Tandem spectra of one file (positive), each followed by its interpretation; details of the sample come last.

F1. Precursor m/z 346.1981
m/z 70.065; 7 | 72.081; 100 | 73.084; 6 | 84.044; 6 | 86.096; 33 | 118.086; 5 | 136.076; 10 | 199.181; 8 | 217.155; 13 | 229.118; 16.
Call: Assigned ions: 86.096 C5H12N+, 72.081 C4H10N+. C15H28N3O6+; most likely C15H27N3O6 as [M+H]+. No structure assigned. Retention time: 1.2 min.

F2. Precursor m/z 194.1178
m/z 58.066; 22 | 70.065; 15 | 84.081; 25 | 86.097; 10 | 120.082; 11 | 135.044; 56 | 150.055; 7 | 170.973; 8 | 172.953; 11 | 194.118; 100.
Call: The ion is C11H16NO2+. Retention time: 1.3 min.

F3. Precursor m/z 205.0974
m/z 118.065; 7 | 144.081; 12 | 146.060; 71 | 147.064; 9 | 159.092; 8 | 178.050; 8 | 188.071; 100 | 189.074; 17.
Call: Tryptophan, C11H12N2O2, [M+H]+, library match (level 2). SMILES c1ccc2[nH]cc(CC(N)C(=O)O)c2c1 Ambiguous: O=C(O)CNCc1c[nH]c2ccccc12 fits too. Retention time: 1.3 min.

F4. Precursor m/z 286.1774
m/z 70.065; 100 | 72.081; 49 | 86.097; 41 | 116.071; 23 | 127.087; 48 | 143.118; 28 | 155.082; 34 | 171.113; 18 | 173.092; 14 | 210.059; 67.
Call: C13H24N3O4+; most likely C13H23N3O4 as [M+H]+. No structure assigned. Retention time: 1.3 min.

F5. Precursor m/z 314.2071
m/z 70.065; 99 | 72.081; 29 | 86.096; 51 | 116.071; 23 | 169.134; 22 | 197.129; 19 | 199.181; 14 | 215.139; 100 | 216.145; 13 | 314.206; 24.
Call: C15H28N3O4+; most likely C15H27N3O4 as [M+H]+. No structure assigned. Retention time: 1.3 min.

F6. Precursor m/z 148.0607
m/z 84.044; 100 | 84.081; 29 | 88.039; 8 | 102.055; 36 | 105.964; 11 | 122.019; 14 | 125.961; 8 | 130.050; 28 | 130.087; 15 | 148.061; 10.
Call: Best structure, with high confidence: glutamic acid, NC(CCC(=O)O)C(=O)O (C5H9NO4, [M+H]+). Retention time: 1.3 min.
Candidates for C5H9NO4 [M+H]+, with the chance of each: glutamic acid, NC(CCC(=O)O)C(=O)O 0.95; none of these 0.05

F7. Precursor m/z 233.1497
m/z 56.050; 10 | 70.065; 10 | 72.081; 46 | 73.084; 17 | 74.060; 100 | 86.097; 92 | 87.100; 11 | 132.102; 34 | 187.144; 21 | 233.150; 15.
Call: Fragment formulas: 86.097 C5H12N+, 74.060 C3H8NO+. The ion is C10H21N2O4+. Retention time: 1.3 min.

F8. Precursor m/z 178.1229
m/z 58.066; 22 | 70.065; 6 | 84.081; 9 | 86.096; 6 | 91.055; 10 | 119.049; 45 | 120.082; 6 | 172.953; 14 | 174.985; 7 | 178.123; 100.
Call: The ion is C11H16NO+. Retention time: 1.4 min.
Candidates for C11H16NO [M]+, with the chance of each: (2-formylphenyl)methyl-trimethylazanium, C[N+](C)(C)Cc1ccccc1C=O 0.28; (3-formylphenyl)methyl-trimethylazanium, C[N+](C)(C)Cc1cccc(C=O)c1 0.22; trimethyl(phenacyl)azanium, C[N+](C)(C)CC(=O)c1ccccc1 0.10; none of these 0.40

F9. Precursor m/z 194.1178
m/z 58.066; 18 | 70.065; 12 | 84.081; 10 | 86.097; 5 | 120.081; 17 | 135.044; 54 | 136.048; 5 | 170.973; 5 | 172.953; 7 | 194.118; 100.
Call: The ion is C11H16NO2+. Retention time: 1.4 min.

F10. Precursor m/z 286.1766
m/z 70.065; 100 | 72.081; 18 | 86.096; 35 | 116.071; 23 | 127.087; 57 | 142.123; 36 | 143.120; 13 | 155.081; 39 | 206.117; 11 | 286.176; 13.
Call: C13H24N3O4+; most likely C13H23N3O4 as [M+H]+. No structure assigned. Retention time: 1.5 min.
Candidates for C13H23N3O4 [M+H]+, with the chance of each: Gly-Pro-Ile, CCC(C)C(NC(=O)C1CCCN1C(=O)CN)C(=O)O 0.15; Gly-Pro-Leu, CC(C)CC(NC(=O)C1CCCN1C(=O)CN)C(=O)O 0.10; none of these 0.75

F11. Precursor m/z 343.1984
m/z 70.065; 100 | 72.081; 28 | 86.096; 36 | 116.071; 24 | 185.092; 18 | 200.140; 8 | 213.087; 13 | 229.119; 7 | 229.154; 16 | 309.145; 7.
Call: C15H27N4O5+; most likely C15H26N4O5 as [M+H]+. No structure assigned. Retention time: 1.5 min.

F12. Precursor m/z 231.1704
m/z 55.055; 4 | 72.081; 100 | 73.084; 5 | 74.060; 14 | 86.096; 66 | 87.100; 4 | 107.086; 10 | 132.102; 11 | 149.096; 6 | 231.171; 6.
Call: Fragments: 86.096 C5H12N+, 72.081 C4H10N+. C11H23N2O3+; most likely C11H22N2O3 as [M+H]+. No structure assigned. Retention time: 1.5 min.
Candidates for C11H22N2O3 [M+H]+, with the chance of each: Valylleucine, CC(C)CC(NC(=O)C(N)C(C)C)C(=O)O 0.08; ValylIsoleucine, CCC(C)C(NC(=O)C(N)C(C)C)C(=O)O 0.05; none of these 0.87

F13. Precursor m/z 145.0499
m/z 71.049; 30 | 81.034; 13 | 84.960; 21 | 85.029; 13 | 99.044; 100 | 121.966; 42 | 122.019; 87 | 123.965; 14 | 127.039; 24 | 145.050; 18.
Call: The ion is C6H9O4+. Retention time: 1.5 min.

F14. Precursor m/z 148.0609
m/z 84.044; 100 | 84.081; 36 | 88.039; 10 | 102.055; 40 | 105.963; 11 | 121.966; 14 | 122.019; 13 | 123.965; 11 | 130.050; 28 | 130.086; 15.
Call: Main product ions: 102.055 C4H8NO2+, 84.044 C4H6NO+. Best structure, with high confidence: glutamic acid, NC(CCC(=O)O)C(=O)O (C5H9NO4, [M+H]+). Class: Carboxylic acids and derivatives. Retention time: 1.5 min.
Candidates for C5H9NO4 [M+H]+, with the chance of each: glutamic acid, NC(CCC(=O)O)C(=O)O 0.94; none of these 0.06

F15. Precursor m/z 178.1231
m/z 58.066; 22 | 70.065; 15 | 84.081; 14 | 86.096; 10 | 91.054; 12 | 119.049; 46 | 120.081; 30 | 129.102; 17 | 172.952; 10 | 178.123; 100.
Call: The ion is C11H16NO+. Retention time: 1.5 min.
Candidates for C11H16NO [M]+, with the chance of each: trimethyl(phenacyl)azanium, C[N+](C)(C)CC(=O)c1ccccc1 0.39; none of these 0.61

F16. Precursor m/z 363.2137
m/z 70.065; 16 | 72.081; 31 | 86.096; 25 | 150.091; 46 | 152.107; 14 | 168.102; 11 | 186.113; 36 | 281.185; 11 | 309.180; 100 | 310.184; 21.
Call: C16H31N2O7+; most likely C16H30N2O7 as [M+H]+. No structure assigned. Retention time: 1.6 min.

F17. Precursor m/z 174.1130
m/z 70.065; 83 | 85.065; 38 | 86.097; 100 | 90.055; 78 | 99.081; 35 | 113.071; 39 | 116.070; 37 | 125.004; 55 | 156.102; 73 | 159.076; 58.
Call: C8H16NO3+; most likely C8H15NO3 as [M+H]+. No structure assigned. Retention time: 1.6 min.

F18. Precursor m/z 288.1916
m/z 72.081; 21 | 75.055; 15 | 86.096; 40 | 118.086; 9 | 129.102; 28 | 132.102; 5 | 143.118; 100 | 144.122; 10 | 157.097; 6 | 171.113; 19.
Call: C13H26N3O4+; most likely C13H25N3O4 as [M+H]+. No structure assigned. Retention time: 1.7 min.
Candidates for C13H25N3O4 [M+H]+, with the chance of each: Gly-Ile-Val, CCC(C)C(NC(=O)CN)C(=O)NC(C(=O)O)C(C)C 0.23; Gly-Leu-Val, CC(C)CC(NC(=O)CN)C(=O)NC(C(=O)O)C(C)C 0.07; none of these 0.70

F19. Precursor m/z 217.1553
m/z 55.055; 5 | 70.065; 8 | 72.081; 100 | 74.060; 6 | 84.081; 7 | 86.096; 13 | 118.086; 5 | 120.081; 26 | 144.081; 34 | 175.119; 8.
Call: Peaks explained: 120.081 C8H10N+, 86.096 C5H12N+, 84.081 C5H10N+, 74.060 C3H8NO+, 72.081 C4H10N+, 70.065 C4H8N+. C10H21N2O3+; most likely C10H20N2O3 as [M+H]+. No structure assigned. Retention time: 1.7 min.

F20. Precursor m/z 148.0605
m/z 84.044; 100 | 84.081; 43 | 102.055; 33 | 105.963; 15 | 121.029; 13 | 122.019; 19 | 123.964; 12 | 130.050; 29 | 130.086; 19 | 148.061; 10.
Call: Assigned ions: 130.050 C5H8NO3+, 102.055 C4H8NO2+, 84.044 C4H6NO+. Best structure, with high confidence: glutamic acid, NC(CCC(=O)O)C(=O)O (C5H9NO4, [M+H]+). Retention time: 1.7 min.
Candidates for C5H9NO4 [M+H]+, with the chance of each: glutamic acid, NC(CCC(=O)O)C(=O)O 0.93; none of these 0.07

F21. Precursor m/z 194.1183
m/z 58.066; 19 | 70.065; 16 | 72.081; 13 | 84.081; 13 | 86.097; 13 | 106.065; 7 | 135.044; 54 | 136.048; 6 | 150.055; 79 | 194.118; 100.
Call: The ion is C11H16NO2+. Retention time: 1.8 min.

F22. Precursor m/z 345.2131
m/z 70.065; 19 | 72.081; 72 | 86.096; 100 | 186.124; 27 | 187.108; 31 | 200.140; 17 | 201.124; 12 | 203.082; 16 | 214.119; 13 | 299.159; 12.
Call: C15H29N4O5+; most likely C15H28N4O5 as [M+H]+. No structure assigned. Retention time: 1.9 min.

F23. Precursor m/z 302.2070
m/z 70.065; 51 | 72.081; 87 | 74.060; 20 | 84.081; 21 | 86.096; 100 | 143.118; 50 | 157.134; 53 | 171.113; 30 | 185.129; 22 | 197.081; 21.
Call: C14H28N3O4+; most likely C14H27N3O4 as [M+H]+. No structure assigned. Retention time: 1.9 min.
Candidates for C14H27N3O4 [M+H]+, with the chance of each: Ala-Ile-Val, CCC(C)C(NC(=O)C(C)N)C(=O)NC(C(=O)O)C(C)C 0.08; Ala-Val-Ile, CCC(C)C(NC(=O)C(NC(=O)C(C)N)C(C)C)C(=O)O 0.07; none of these 0.85

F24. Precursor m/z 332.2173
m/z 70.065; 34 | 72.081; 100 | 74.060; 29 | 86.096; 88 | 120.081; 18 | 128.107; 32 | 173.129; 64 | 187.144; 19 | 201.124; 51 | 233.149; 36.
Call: C15H30N3O5+; most likely C15H29N3O5 as [M+H]+. No structure assigned. Retention time: 2.0 min.
Candidates for C15H29N3O5 [M+H]+, with the chance of each: Val-Thr-Leu, CC(C)CC(NC(=O)C(NC(=O)C(N)C(C)C)C(C)O)C(=O)O 0.13; Val-Thr-Ile, CCC(C)C(NC(=O)C(NC(=O)C(N)C(C)C)C(C)O)C(=O)O 0.05; none of these 0.82

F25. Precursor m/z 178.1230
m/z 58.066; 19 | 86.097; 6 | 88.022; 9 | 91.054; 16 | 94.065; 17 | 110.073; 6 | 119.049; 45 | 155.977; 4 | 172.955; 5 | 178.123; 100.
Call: C11H16NO+; most likely C11H15NO as [M+H]+. No structure assigned. Retention time: 2.1 min.

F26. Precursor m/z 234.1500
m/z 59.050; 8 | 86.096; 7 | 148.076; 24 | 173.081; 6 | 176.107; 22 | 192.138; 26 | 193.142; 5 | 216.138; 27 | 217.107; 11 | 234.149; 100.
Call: The ion is C14H20NO2+. Retention time: 2.4 min.

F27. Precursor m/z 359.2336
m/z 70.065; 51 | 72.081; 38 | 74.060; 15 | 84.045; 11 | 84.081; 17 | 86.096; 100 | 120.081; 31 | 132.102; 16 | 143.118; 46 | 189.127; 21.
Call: Fragments: 143.118 C7H15N2O+, 86.096 C5H12N+, 72.081 C4H10N+, 70.065 C4H8N+. Formula only (level 4): C21H30N2O3, [M+H]+. Retention time: 2.5 min.

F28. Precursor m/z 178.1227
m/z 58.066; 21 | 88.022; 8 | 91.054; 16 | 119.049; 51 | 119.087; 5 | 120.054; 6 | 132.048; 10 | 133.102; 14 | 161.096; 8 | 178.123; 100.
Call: Assigned ions: 119.049 C8H7O+, 58.066 C3H8N+. The ion is C11H16NO+. Retention time: 2.5 min.
Candidates for C11H16NO [M]+, with the chance of each: (2-formylphenyl)methyl-trimethylazanium, C[N+](C)(C)Cc1ccccc1C=O 0.16; trimethyl(phenacyl)azanium, C[N+](C)(C)CC(=O)c1ccccc1 0.09; (3-formylphenyl)methyl-trimethylazanium, C[N+](C)(C)Cc1cccc(C=O)c1 0.06; none of these 0.69

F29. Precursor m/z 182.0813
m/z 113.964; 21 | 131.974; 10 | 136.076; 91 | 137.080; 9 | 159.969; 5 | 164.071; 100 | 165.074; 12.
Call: C9H12NO3+; most likely C9H11NO3 as [M+H]+. No structure assigned. Retention time: 2.6 min.

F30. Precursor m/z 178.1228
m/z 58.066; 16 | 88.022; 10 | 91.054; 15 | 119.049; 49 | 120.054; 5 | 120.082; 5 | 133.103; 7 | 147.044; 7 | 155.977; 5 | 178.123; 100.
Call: Peaks explained: 119.049 C8H7O+, 58.066 C3H8N+. C11H16NO+; most likely C11H15NO as [M+H]+. No structure assigned. Retention time: 2.7 min.

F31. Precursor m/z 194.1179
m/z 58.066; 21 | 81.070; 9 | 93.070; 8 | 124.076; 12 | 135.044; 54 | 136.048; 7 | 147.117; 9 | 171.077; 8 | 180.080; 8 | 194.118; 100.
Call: Main product ions: 135.044 C8H7O2+, 58.066 C3H8N+. The ion is C11H16NO2+. Retention time: 2.8 min.
Candidates for C11H16NO2 [M]+, with the chance of each: (4-carboxyphenyl)methyl-trimethylazanium, C[N+](C)(C)Cc1ccc(C(=O)O)cc1 0.24; none of these 0.76

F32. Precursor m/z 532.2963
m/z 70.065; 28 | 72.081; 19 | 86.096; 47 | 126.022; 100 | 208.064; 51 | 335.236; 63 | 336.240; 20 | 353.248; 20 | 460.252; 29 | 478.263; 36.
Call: C26H46NO8S+; most likely C26H45NO8S as [M+H]+. No structure assigned. Retention time: 3.0 min.
Candidates for C26H45NO8S [M+H]+, with the chance of each: CC(CCC(=O)NCCS(=O)(=O)O)C1CCC2(O)C3C(O)CC4CC(O)CC(O)C4(C)C3CCC12C 0.04; CC(CCC(=O)NCCS(=O)(=O)O)C1CCC2C3C(O)C(O)C4CC(O)CCC4(C)C3CC(O)C12C (in silico) 0.03; CC(CCC(=O)NCCS(=O)(=O)O)C1C(O)CC2C3C(O)C(O)C4CC(O)CCC4(C)C3CCC21C (in silico) 0.03; none of these 0.90

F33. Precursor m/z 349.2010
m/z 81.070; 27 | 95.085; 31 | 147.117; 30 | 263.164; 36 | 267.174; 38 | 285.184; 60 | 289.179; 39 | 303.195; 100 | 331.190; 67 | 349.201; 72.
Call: The ion is C20H29O5+. Retention time: 3.1 min.

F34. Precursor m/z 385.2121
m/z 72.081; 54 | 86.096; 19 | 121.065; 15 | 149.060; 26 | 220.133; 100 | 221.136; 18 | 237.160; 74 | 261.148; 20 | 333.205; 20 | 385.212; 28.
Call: The ion is C22H29N2O4+. Retention time: 3.1 min.

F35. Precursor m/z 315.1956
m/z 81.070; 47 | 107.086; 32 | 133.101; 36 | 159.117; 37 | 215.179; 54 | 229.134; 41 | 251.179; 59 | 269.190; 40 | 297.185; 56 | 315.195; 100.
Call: The ion is C20H27O3+. Retention time: 3.2 min.

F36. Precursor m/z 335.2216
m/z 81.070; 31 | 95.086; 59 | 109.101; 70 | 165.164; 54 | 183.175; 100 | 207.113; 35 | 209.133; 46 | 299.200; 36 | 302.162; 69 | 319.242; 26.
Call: Fragments: 183.175 C12H23O+, 165.164 C12H21+, 109.101 C8H13+, 95.086 C7H11+. The ion is C20H31O4+. Retention time: 3.2 min.

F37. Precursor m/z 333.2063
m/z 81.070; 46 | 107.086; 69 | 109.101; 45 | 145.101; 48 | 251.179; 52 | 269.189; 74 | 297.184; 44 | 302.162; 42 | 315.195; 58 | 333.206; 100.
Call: The ion is C20H29O4+. Retention time: 3.2 min.

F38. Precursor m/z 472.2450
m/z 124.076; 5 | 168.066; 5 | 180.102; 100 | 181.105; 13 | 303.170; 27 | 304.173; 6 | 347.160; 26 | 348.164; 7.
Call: Unassigned. Retention time: 3.3 min.

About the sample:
Organism or sample type: Mus musculus
MS platform: Q-Exactive
Preparation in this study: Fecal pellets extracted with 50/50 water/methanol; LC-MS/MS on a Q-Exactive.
Genotype: LDLR knockout
Setting: On counter
Medium: high-fat diet
Dose: 8 weeks
Latitude and longitude as deposited: 32.84 N, 117.26 W
Time: collection 10
Cage: 3
Material: feces
Treatment: room air control
Extract: 50/50 water/methanol
Data set: Mouse Fecal Metabolites
